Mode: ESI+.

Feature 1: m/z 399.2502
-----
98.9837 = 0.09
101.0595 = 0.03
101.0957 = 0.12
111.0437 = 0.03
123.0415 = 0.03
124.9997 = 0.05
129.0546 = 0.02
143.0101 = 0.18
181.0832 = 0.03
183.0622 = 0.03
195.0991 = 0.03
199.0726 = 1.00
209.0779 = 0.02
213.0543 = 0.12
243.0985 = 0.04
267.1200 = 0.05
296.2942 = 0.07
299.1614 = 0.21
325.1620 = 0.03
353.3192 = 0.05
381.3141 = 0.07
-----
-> Formula C18H39O7P, ion [M+H]+. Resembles Tri(butoxyethyl)phosphate (CCCCOCCOP(=O)(OCCOCCCC)OCCOCCCC) but not peak for peak; possibly an isomer. Observed at 1891 s.
Annotated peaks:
- 299.1614 = C12H28O6P+
- 243.0985 = C8H20O6P+
- 199.0726 = C6H16O5P+
- 143.0101 = C2H8O5P+
- 124.9997 = C2H6O4P+
- 101.0957 = C6H13O+
- 98.9837 = H4O4P+

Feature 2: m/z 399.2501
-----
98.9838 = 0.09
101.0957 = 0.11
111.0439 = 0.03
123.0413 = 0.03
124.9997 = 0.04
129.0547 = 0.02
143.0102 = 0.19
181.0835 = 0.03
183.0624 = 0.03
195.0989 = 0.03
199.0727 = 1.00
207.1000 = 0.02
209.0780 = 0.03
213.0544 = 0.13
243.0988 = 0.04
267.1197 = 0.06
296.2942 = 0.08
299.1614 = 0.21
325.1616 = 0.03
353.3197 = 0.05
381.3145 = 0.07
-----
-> Formula C18H39O7P, ion [M+H]+. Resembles Tri(butoxyethyl)phosphate (CCCCOCCOP(=O)(OCCOCCCC)OCCOCCCC) but not peak for peak; possibly an isomer. Observed at 1906 s.
Annotated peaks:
- 299.1614 = C12H28O6P+
- 243.0988 = C8H20O6P+
- 199.0727 = C6H16O5P+
- 143.0102 = C2H8O5P+
- 124.9997 = C2H6O4P+
- 101.0957 = C6H13O+
- 98.9838 = H4O4P+

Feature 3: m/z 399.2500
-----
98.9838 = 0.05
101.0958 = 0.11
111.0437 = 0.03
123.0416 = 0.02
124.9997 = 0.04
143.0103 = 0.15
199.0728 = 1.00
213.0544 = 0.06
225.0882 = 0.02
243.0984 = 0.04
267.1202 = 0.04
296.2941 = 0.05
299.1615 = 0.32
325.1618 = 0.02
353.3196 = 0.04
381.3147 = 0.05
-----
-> Level 3: C18H39O7P | [M+H]+ | Tri(butoxyethyl)phosphate or isomer | CCCCOCCOP(=O)(OCCOCCCC)OCCOCCCC. Observed at 1920 s.
Annotated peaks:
- 299.1615 = C12H28O6P+
- 243.0984 = C8H20O6P+
- 225.0882 = C8H18O5P+
- 199.0728 = C6H16O5P+
- 143.0103 = C2H8O5P+
- 124.9997 = C2H6O4P+
- 101.0958 = C6H13O+
- 98.9838 = H4O4P+

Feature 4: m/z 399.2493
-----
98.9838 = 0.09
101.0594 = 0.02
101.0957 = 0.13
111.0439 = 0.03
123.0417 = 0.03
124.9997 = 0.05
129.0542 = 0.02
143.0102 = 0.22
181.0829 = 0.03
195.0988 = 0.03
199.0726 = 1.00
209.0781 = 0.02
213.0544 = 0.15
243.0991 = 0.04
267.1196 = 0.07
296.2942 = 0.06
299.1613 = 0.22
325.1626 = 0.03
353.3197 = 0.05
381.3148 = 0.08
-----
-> C18H39O7P, [M+H]+: Tri(butoxyethyl)phosphate or an isomer (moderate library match). CCCCOCCOP(=O)(OCCOCCCC)OCCOCCCC. Observed at 1934 s.
Annotated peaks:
- 299.1613 = C12H28O6P+
- 243.0991 = C8H20O6P+
- 199.0726 = C6H16O5P+
- 143.0102 = C2H8O5P+
- 124.9997 = C2H6O4P+
- 101.0957 = C6H13O+
- 98.9838 = H4O4P+

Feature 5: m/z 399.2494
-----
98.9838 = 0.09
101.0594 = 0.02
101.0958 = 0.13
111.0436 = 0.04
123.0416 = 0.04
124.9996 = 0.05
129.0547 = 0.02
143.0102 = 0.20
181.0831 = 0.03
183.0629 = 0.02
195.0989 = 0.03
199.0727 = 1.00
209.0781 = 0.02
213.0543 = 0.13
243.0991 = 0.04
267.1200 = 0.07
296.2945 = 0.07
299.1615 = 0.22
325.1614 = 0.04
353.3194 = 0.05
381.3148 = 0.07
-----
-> Formula C18H39O7P, ion [M+H]+. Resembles Tri(butoxyethyl)phosphate (CCCCOCCOP(=O)(OCCOCCCC)OCCOCCCC) but not peak for peak; possibly an isomer. Observed at 1953 s.
Annotated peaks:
- 299.1615 = C12H28O6P+
- 243.0991 = C8H20O6P+
- 199.0727 = C6H16O5P+
- 143.0102 = C2H8O5P+
- 124.9996 = C2H6O4P+
- 101.0958 = C6H13O+
- 98.9838 = H4O4P+

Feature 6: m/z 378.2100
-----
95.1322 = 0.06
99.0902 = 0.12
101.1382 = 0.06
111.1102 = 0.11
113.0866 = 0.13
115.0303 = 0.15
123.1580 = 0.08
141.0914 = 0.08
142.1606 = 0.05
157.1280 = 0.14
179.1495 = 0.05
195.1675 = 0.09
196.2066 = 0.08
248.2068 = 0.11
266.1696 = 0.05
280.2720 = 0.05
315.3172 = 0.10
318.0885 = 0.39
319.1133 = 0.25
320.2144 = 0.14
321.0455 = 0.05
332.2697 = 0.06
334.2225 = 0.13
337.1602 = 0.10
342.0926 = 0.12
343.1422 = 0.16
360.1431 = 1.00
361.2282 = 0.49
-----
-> Unknown. Observed at 1959 s.

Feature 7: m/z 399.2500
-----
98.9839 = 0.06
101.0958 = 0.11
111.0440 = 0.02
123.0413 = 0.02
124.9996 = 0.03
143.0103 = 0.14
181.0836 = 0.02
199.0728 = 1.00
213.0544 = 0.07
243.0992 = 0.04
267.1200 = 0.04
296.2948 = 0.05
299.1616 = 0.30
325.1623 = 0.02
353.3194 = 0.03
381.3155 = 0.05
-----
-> Level 3: C18H39O7P | [M+H]+ | Tri(butoxyethyl)phosphate or isomer | CCCCOCCOP(=O)(OCCOCCCC)OCCOCCCC. Observed at 1966 s.
Annotated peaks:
- 299.1616 = C12H28O6P+
- 243.0992 = C8H20O6P+
- 199.0728 = C6H16O5P+
- 143.0103 = C2H8O5P+
- 124.9996 = C2H6O4P+
- 101.0958 = C6H13O+
- 98.9839 = H4O4P+

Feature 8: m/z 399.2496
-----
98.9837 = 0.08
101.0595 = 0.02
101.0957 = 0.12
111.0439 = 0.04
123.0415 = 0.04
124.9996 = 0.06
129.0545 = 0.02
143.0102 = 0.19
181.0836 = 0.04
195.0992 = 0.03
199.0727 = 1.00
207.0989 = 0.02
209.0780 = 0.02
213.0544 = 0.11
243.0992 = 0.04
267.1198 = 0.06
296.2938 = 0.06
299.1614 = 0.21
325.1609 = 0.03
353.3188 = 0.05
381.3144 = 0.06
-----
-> Tentative: Tri(butoxyethyl)phosphate (C18H39O7P, [M+H]+), CCCCOCCOP(=O)(OCCOCCCC)OCCOCCCC, or a close isomer. Observed at 1977 s.
Annotated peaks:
- 299.1614 = C12H28O6P+
- 243.0992 = C8H20O6P+
- 199.0727 = C6H16O5P+
- 143.0102 = C2H8O5P+
- 124.9996 = C2H6O4P+
- 101.0957 = C6H13O+
- 98.9837 = H4O4P+

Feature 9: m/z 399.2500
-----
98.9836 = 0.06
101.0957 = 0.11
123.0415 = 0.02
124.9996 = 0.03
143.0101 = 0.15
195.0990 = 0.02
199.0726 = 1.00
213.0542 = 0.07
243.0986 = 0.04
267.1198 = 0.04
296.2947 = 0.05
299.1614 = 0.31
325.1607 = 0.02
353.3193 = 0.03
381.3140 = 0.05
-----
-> Level 3: C18H39O7P | [M+H]+ | Tri(butoxyethyl)phosphate or isomer | CCCCOCCOP(=O)(OCCOCCCC)OCCOCCCC. Observed at 1987 s.
Annotated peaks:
- 299.1614 = C12H28O6P+
- 243.0986 = C8H20O6P+
- 199.0726 = C6H16O5P+
- 143.0101 = C2H8O5P+
- 124.9996 = C2H6O4P+
- 101.0957 = C6H13O+
- 98.9836 = H4O4P+

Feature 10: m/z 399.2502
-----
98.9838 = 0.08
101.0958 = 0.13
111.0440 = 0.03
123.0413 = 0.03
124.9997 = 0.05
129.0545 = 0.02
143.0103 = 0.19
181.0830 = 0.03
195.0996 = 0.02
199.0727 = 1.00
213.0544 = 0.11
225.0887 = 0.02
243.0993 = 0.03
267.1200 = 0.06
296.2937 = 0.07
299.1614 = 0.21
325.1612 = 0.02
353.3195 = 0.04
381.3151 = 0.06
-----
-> Formula C18H39O7P, ion [M+H]+. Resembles Tri(butoxyethyl)phosphate (CCCCOCCOP(=O)(OCCOCCCC)OCCOCCCC) but not peak for peak; possibly an isomer. Observed at 1997 s.
Annotated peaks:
- 299.1614 = C12H28O6P+
- 243.0993 = C8H20O6P+
- 225.0887 = C8H18O5P+
- 199.0727 = C6H16O5P+
- 143.0103 = C2H8O5P+
- 124.9997 = C2H6O4P+
- 101.0958 = C6H13O+
- 98.9838 = H4O4P+

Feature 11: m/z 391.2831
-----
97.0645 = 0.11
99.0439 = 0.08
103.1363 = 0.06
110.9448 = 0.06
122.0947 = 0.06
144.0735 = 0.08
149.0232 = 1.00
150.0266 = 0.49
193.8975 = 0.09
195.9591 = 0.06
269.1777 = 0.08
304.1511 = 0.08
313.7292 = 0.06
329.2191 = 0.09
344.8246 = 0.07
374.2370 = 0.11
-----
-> Composition C24H39O4+; not identified further. Observed at 2001 s.
Annotated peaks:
- 149.0232 = C8H5O3+
- 99.0439 = C5H7O2+
- 97.0645 = C6H9O+
Structure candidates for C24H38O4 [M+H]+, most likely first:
- Dioctyl Phthalate, CCCCCCCCOC(=O)c1ccccc1C(=O)OCCCCCCCC (5%)
- Di-n-2-propylpentylphthalate, CCCC(CCC)COC(=O)c1ccccc1C(=O)OCC(CCC)CCC (4%)
- Diisooctyl phthalate, CC(C)CCCCCOC(=O)c1ccccc1C(=O)OCCCCCC(C)C (4%)
- not listed (87%)

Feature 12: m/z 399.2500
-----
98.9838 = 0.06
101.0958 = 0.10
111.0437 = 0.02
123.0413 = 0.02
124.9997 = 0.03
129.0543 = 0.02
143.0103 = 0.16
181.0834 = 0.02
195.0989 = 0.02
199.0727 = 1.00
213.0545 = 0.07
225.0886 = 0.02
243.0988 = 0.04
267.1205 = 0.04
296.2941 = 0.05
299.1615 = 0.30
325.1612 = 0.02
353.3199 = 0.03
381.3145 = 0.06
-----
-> C18H39O7P, [M+H]+: Tri(butoxyethyl)phosphate or an isomer (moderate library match). CCCCOCCOP(=O)(OCCOCCCC)OCCOCCCC. Observed at 2011 s.
Annotated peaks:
- 299.1615 = C12H28O6P+
- 243.0988 = C8H20O6P+
- 225.0886 = C8H18O5P+
- 199.0727 = C6H16O5P+
- 143.0103 = C2H8O5P+
- 124.9997 = C2H6O4P+
- 101.0958 = C6H13O+
- 98.9838 = H4O4P+

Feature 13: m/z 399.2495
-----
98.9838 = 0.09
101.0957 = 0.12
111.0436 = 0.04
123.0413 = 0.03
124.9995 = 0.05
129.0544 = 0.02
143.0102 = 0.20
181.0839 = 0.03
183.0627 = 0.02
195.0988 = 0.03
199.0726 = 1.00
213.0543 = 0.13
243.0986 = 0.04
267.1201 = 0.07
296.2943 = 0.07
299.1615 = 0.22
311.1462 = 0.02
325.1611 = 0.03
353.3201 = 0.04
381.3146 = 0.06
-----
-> C18H39O7P, [M+H]+: Tri(butoxyethyl)phosphate or an isomer (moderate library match). CCCCOCCOP(=O)(OCCOCCCC)OCCOCCCC. Observed at 2024 s.
Annotated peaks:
- 299.1615 = C12H28O6P+
- 243.0986 = C8H20O6P+
- 199.0726 = C6H16O5P+
- 143.0102 = C2H8O5P+
- 124.9995 = C2H6O4P+
- 101.0957 = C6H13O+
- 98.9838 = H4O4P+

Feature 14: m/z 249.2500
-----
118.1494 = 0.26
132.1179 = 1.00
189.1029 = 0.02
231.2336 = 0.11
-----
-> No confident match or formula. Observed at 2034 s.

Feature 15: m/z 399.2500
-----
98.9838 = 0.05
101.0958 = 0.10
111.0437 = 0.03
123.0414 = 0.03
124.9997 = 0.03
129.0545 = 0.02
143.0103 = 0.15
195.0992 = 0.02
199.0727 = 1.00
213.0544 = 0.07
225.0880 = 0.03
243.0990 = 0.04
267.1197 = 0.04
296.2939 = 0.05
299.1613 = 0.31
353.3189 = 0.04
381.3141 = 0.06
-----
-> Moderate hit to Tri(butoxyethyl)phosphate, C(COCCCC)OP(=O)(OCCOCCCC)OCCOCCCC; C18H39O7P as [M+H]+. The formula is firmer than the structure. Observed at 2035 s.
Annotated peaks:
- 299.1613 = C12H28O6P+
- 243.0990 = C8H20O6P+
- 225.0880 = C8H18O5P+
- 199.0727 = C6H16O5P+
- 143.0103 = C2H8O5P+
- 124.9997 = C2H6O4P+
- 101.0958 = C6H13O+
- 98.9838 = H4O4P+

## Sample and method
MS platform: LTQ Velos ETD
Run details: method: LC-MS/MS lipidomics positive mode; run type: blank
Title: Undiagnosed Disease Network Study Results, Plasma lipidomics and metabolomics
